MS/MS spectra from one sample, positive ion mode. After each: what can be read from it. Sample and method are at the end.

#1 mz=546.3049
{"mz": [107.0497, 223.1496, 247.1486, 251.1415, 263.1422, 264.1432, 265.1556, 275.1412, 281.1560, 293.1530, 311.1649, 351.1927, 381.2045, 469.2565], "intensity": [15, 7, 13, 18, 100, 10, 21, 13, 13, 59, 15, 21, 52, 21], "annotation": ["", "", "", "C18H19O+", "C19H19O+", "", "", "C20H19O+", "", "C20H21O2+", "", "C23H27O3+", "C24H29O4+", "C28H37O6+ (C2H7NO2 lost)"]}
Annotation: The ion is C30H44NO8+. Estimated probability 0.95. Elutes at 550 s.

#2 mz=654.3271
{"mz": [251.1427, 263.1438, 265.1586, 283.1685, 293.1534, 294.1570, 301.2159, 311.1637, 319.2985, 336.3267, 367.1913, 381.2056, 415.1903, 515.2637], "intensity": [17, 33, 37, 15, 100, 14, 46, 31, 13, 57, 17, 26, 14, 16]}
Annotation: Not annotated. Elutes at 548 s.

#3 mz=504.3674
{"mz": [109.1026, 161.1324, 175.1483, 187.1475, 207.1368, 221.1542, 291.2344, 319.2266, 451.3214, 451.3513, 469.3309, 487.3417, 488.3417, 504.3676], "intensity": [10, 12, 10, 14, 10, 11, 14, 19, 16, 11, 34, 100, 14, 92], "annotation": ["", "", "C13H19+", "C14H19+", "C13H19O2+", "", "", "C20H31O3+", "", "", "C30H45O4+ (H2O + NH3 lost)", "C30H47O5+ (NH3 lost)", "", "precursor"]}
Annotation: Ion C30H50NO5+, likely [M+NH4]+ of C30H46O5; structure open. Estimated probability 0.93. Elutes at 547 s.

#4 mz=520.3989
{"mz": [109.1025, 123.1140, 133.1034, 147.1153, 159.1162, 161.1321, 163.1465, 177.1253, 217.1577, 235.1677, 451.3575, 469.3675, 485.3635, 503.3698], "intensity": [29, 25, 26, 31, 33, 27, 26, 28, 41, 42, 27, 29, 40, 100], "annotation": ["", "", "", "C11H15+", "C12H15+", "", "C12H19+", "", "C15H21O+", "C15H23O2+", "", "", "", "C31H51O5+ (NH3 lost)"]}
Annotation: The ion is C31H54NO5+. Estimated probability 0.91. Elutes at 557 s.

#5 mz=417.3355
{"mz": [95.0844, 107.0858, 109.1002, 111.0795, 121.1008, 133.1012, 135.1168, 147.1158, 159.1171, 161.1318, 165.1277, 179.1420, 383.3288, 417.3340], "intensity": [16, 10, 9, 34, 11, 12, 8, 12, 9, 9, 19, 16, 9, 100], "annotation": ["C7H11+", "C8H11+", "C8H13+", "C7H11O+", "", "", "C10H15+", "C11H15+", "C12H15+", "", "", "C12H19O+", "", "precursor"]}
Annotation: The ion is C27H45O3+. Estimated probability 1.00. Elutes at 558 s.

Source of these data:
Sample origin: Euphorbia myrsinites
Acquired on: Maxis II q-TOF
Study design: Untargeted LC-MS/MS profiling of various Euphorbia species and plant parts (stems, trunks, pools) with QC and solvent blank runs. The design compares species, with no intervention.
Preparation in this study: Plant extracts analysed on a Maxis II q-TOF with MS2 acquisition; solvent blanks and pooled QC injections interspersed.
Project: Various plant parts
Tags: Euphorbia, LC-MS
